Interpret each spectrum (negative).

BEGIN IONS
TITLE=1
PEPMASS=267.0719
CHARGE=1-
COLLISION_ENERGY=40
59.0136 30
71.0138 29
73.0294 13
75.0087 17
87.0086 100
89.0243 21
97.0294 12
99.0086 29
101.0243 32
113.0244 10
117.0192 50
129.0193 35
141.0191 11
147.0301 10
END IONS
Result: Ion formula C9H15O9-; adduct and structure open. RT = 10.0 min

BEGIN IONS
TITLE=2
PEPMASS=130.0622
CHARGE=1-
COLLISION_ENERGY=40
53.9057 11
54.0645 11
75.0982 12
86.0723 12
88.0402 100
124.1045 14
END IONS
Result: Ion C4H8N3O2-, likely [M-H]- of C4H9N3O2; structure open. RT = 10.1 min.
Chance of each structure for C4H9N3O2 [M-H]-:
- Creatine, CN(CC(=O)O)C(=N)N 35%
- something else 65%

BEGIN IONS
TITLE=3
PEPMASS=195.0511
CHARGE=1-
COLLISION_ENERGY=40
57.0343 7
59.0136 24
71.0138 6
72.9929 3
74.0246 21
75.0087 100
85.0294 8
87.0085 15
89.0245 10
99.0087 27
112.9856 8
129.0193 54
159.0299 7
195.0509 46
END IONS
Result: [M-H]- of C6H12O7. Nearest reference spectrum Gluconic acid, OC(=O)C(O)C(O)C(O)C(O)CO; the fit is partial, so an isomer is as likely. A positional isomer or stereoisomer could give the same spectrum. (Organooxygen compounds). RT = 10.3 min

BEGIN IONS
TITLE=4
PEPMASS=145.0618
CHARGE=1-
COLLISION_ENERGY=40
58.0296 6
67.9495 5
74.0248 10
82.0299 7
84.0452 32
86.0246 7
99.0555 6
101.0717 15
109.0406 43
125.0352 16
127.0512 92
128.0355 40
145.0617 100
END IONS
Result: Glutamine, C5H10N2O3, [M-H]-, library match (level 2). SMILES NC(=O)CCC(N)C(=O)O Could also be Ala-gly (CC(N)C(=O)NCC(=O)O). RT = 10.4 min

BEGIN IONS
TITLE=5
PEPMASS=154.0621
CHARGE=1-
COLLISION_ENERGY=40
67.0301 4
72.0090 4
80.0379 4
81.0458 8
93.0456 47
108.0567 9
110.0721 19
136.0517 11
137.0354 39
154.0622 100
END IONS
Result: Neutral formula C6H9N3O2 ([M-H]-); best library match histidine, SMILES NC(Cc1c[nH]cn1)C(=O)O. No standard was run, so an isomer is possible. Compound class: Organic acids and derivatives / Carboxylic acids and derivatives. RT = 10.5 min

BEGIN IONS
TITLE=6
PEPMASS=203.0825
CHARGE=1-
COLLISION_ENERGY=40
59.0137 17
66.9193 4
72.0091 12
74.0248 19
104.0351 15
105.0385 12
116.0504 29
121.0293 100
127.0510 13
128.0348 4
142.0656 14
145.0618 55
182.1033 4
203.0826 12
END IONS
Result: Ion C11H11N2O2-, likely [M-H]- of C11H12N2O2; structure open. RT = 10.6 min.
Chance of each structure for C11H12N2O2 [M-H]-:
- Tryptophan, NC(Cc1c[nH]c2ccccc12)C(=O)O 14%
- 2-amino-3-(3H-indol-3-yl)propanoic acid, NC(CC1C=Nc2ccccc21)C(=O)O 8%
- Isotryptophan, NC(Cc1cc2ccccc2[nH]1)C(=O)O 3%
- something else 75%

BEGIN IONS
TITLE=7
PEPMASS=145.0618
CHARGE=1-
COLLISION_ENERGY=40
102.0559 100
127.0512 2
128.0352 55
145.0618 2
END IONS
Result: Ion formula C5H9N2O3-; adduct and structure open. RT = 11.0 min

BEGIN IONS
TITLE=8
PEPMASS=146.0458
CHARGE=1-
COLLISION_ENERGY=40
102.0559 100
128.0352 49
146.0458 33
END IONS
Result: Ion formula C5H8NO4-; adduct and structure open. RT = 11.0 min

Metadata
Study organism: Homo sapiens
Mass spectrometer: Thermo Q Exactive Plus Orbitrap
Sample: material: Brain; chromatography: HILIC; Water''s Xbridge amide (100 x 3mm, 3.5 um)
Study: Title: Myeloid cell-derived creatine in the hypoxic niche promotes glioblastoma growth
